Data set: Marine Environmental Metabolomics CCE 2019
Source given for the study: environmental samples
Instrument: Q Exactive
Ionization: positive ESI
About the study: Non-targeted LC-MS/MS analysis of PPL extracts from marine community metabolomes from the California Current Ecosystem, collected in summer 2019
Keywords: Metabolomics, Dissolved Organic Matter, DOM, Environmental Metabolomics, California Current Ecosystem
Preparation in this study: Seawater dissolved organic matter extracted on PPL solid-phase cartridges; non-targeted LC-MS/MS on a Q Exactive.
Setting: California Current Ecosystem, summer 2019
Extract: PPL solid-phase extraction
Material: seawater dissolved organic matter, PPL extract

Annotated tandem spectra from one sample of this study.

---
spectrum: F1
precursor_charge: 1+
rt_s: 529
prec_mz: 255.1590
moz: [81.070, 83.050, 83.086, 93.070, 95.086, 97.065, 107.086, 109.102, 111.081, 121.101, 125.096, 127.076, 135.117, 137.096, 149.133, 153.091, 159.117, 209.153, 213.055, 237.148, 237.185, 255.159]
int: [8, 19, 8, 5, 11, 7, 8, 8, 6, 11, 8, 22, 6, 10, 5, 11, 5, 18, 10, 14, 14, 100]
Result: Ion formula C14H23O4+; adduct and structure open.
Fragment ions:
255.159 = C14H23O4+ precursor
237.148 = C14H21O3+
159.117 = C12H15+
153.091 = C9H13O2+
149.133 = C11H17+
137.096 = C9H13O+
135.117 = C10H15+
127.076 = C7H11O2+
125.096 = C8H13O+
121.101 = C9H13+
111.081 = C7H11O+
109.102 = C8H13+
107.086 = C8H11+
97.065 = C6H9O+
95.086 = C7H11+
93.070 = C7H9+
83.086 = C6H11+
83.050 = C5H7O+
81.070 = C6H9+

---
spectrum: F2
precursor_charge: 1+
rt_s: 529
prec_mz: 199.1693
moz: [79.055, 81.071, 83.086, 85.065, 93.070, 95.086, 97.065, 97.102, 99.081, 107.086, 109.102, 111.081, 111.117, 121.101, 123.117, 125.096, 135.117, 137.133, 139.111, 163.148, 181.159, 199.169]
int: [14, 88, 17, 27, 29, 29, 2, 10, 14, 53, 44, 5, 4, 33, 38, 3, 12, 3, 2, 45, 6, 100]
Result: Ion formula C12H23O2+; adduct and structure open.
Fragment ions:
199.169 = C12H23O2+ precursor
181.159 = C12H21O+
163.148 = C12H19+
135.117 = C10H15+
123.117 = C9H15+
121.101 = C9H13+
111.117 = C8H15+
111.081 = C7H11O+
109.102 = C8H13+
107.086 = C8H11+
99.081 = C6H11O+
97.102 = C7H13+
95.086 = C7H11+
93.070 = C7H9+
85.065 = C5H9O+
83.086 = C6H11+
81.071 = C6H9+
79.055 = C6H7+

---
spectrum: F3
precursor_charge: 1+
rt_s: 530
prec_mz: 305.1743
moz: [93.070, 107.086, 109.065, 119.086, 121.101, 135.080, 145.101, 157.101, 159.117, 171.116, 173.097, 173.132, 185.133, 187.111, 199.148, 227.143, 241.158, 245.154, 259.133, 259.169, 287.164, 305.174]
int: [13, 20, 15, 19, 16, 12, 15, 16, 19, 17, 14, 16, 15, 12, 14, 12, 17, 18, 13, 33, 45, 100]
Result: Ion formula C18H25O4+; adduct and structure open.
Fragment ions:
305.174 = C18H25O4+ precursor
287.164 = C18H23O3+
259.169 = C17H23O2+
245.154 = C16H21O2+
227.143 = C16H19O+
199.148 = C15H19+
185.133 = C14H17+
173.132 = C13H17+
173.097 = C12H13O+
159.117 = C12H15+
157.101 = C12H13+
145.101 = C11H13+
135.080 = C9H11O+
121.101 = C9H13+
119.086 = C9H11+
109.065 = C7H9O+
107.086 = C8H11+
93.070 = C7H9+

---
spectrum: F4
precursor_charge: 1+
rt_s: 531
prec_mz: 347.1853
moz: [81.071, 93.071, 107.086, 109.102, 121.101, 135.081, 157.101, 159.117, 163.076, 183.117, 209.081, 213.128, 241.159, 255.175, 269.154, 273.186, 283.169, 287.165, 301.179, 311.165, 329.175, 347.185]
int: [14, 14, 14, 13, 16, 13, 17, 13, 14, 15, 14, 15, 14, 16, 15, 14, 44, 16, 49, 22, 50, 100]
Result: Ion formula C20H27O5+; adduct and structure open.
Fragment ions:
347.185 = C20H27O5+ precursor
329.175 = C20H25O4+
311.165 = C20H23O3+
287.165 = C18H23O3+
283.169 = C19H23O2+
273.186 = C18H25O2+
269.154 = C18H21O2+
255.175 = C18H23O+
241.159 = C17H21O+
213.128 = C15H17O+
209.081 = C11H13O4+
183.117 = C14H15+
163.076 = C10H11O2+
159.117 = C12H15+
157.101 = C12H13+
135.081 = C9H11O+
121.101 = C9H13+
109.102 = C8H13+
107.086 = C8H11+
93.071 = C7H9+
81.071 = C6H9+

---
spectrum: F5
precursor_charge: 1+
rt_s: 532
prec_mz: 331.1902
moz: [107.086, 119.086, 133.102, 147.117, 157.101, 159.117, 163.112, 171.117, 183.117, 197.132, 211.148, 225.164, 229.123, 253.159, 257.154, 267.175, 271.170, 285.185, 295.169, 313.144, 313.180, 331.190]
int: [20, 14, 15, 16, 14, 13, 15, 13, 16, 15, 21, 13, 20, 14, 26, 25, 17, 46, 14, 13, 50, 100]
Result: Ion formula C20H27O4+; adduct and structure open.
Fragment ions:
331.190 = C20H27O4+ precursor
313.180 = C20H25O3+
295.169 = C20H23O2+
285.185 = C19H25O2+
271.170 = C18H23O2+
267.175 = C19H23O+
257.154 = C17H21O2+
253.159 = C18H21O+
229.123 = C15H17O2+
225.164 = C17H21+
211.148 = C16H19+
197.132 = C15H17+
183.117 = C14H15+
171.117 = C13H15+
163.112 = C11H15O+
159.117 = C12H15+
157.101 = C12H13+
147.117 = C11H15+
133.102 = C10H13+
119.086 = C9H11+
107.086 = C8H11+

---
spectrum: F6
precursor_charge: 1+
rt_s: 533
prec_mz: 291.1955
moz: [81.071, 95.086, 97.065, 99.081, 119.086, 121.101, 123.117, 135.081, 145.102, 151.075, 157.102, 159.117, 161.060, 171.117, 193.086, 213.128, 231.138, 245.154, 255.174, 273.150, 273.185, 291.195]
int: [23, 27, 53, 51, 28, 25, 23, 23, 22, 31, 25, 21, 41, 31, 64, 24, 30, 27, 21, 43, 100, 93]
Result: Ion formula C18H27O3+; adduct and structure open.
Fragment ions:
291.195 = C18H27O3+ precursor
273.185 = C18H25O2+
245.154 = C16H21O2+
231.138 = C15H19O2+
213.128 = C15H17O+
193.086 = C11H13O3+
171.117 = C13H15+
161.060 = C10H9O2+
159.117 = C12H15+
157.102 = C12H13+
151.075 = C9H11O2+
145.102 = C11H13+
135.081 = C9H11O+
123.117 = C9H15+
121.101 = C9H13+
119.086 = C9H11+
99.081 = C6H11O+
97.065 = C6H9O+
95.086 = C7H11+
81.071 = C6H9+

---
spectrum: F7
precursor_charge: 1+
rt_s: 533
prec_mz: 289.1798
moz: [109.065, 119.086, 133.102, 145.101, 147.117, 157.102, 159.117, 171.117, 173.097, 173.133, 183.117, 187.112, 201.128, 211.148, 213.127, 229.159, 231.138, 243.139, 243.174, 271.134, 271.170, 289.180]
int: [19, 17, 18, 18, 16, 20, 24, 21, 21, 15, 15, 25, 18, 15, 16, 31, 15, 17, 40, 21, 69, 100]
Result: Ion formula C18H25O3+; adduct and structure open.
Fragment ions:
289.180 = C18H25O3+ precursor
271.170 = C18H23O2+
243.174 = C17H23O+
243.139 = C16H19O2+
229.159 = C16H21O+
211.148 = C16H19+
201.128 = C14H17O+
187.112 = C13H15O+
183.117 = C14H15+
173.133 = C13H17+
173.097 = C12H13O+
171.117 = C13H15+
159.117 = C12H15+
157.102 = C12H13+
147.117 = C11H15+
145.101 = C11H13+
133.102 = C10H13+
119.086 = C9H11+
109.065 = C7H9O+

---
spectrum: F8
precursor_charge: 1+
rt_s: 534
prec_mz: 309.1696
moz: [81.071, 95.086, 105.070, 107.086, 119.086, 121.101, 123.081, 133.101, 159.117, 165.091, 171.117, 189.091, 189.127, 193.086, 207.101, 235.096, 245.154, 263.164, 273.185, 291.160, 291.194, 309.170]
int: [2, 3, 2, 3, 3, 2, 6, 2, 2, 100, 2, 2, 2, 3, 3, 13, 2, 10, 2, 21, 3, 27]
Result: Ion formula C17H25O5+; adduct and structure open.
Fragment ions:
309.170 = C17H25O5+ precursor
291.160 = C17H23O4+
263.164 = C16H23O3+
235.096 = C13H15O4+
165.091 = C10H13O2+
123.081 = C8H11O+

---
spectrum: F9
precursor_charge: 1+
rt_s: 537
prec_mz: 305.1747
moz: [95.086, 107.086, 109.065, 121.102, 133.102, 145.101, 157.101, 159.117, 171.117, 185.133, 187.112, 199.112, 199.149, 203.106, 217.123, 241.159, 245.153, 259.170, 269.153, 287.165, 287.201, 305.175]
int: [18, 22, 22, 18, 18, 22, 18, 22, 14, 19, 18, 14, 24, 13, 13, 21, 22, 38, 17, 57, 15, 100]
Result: Ion formula C18H25O4+; adduct and structure open.
Fragment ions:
305.175 = C18H25O4+ precursor
287.165 = C18H23O3+
259.170 = C17H23O2+
241.159 = C17H21O+
217.123 = C14H17O2+
199.149 = C15H19+
199.112 = C14H15O+
187.112 = C13H15O+
185.133 = C14H17+
171.117 = C13H15+
159.117 = C12H15+
157.101 = C12H13+
145.101 = C11H13+
133.102 = C10H13+
121.102 = C9H13+
109.065 = C7H9O+
107.086 = C8H11+
95.086 = C7H11+

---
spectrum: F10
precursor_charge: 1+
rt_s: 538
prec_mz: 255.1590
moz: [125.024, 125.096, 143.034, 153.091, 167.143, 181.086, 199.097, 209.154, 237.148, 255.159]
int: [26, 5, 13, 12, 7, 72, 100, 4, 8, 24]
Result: C14H23O4+; most likely C14H22O4 as [M+H]+. No structure assigned.
Fragment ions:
255.159 = C14H23O4+ precursor
237.148 = C14H21O3+
209.154 = C13H21O2+
199.097 = C10H15O4+
181.086 = C10H13O3+
167.143 = C11H19O+
153.091 = C9H13O2+
143.034 = C6H7O4+
125.096 = C8H13O+
125.024 = C6H5O3+
Possible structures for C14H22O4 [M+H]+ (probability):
dibutyl hex-3-ynedioate, CCCCOC(=O)CC#CCC(=O)OCCCC (6%)
dibutyl 2,3-dimethylidenebutanedioate, C=C(C(=C)C(=O)OCCCC)C(=O)OCCCC (5%)
something else (89%)

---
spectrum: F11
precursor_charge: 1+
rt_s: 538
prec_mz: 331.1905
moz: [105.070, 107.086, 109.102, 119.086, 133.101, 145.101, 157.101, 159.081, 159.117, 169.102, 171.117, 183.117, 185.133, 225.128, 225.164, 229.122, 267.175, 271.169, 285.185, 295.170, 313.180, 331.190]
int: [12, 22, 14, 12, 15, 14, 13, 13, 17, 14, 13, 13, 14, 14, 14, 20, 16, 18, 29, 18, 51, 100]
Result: Ion formula C20H27O4+; adduct and structure open.
Fragment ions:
331.190 = C20H27O4+ precursor
313.180 = C20H25O3+
295.170 = C20H23O2+
285.185 = C19H25O2+
271.169 = C18H23O2+
267.175 = C19H23O+
229.122 = C15H17O2+
225.128 = C16H17O+
185.133 = C14H17+
183.117 = C14H15+
171.117 = C13H15+
169.102 = C13H13+
159.117 = C12H15+
159.081 = C11H11O+
157.101 = C12H13+
145.101 = C11H13+
133.101 = C10H13+
119.086 = C9H11+
109.102 = C8H13+
107.086 = C8H11+
105.070 = C8H9+

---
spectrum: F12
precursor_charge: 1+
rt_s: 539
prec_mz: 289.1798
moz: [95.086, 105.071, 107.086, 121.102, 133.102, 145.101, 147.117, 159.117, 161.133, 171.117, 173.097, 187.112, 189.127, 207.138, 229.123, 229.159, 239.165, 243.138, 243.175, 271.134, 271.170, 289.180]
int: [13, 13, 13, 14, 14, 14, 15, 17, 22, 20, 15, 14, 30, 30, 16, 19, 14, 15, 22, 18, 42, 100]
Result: Ion formula C18H25O3+; adduct and structure open.
Fragment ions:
289.180 = C18H25O3+ precursor
271.170 = C18H23O2+
243.175 = C17H23O+
243.138 = C16H19O2+
239.165 = C14H23O3+
229.159 = C16H21O+
229.123 = C15H17O2+
207.138 = C13H19O2+
189.127 = C13H17O+
187.112 = C13H15O+
173.097 = C12H13O+
171.117 = C13H15+
161.133 = C12H17+
159.117 = C12H15+
147.117 = C11H15+
145.101 = C11H13+
133.102 = C10H13+
121.102 = C9H13+
107.086 = C8H11+
105.071 = C8H9+
95.086 = C7H11+
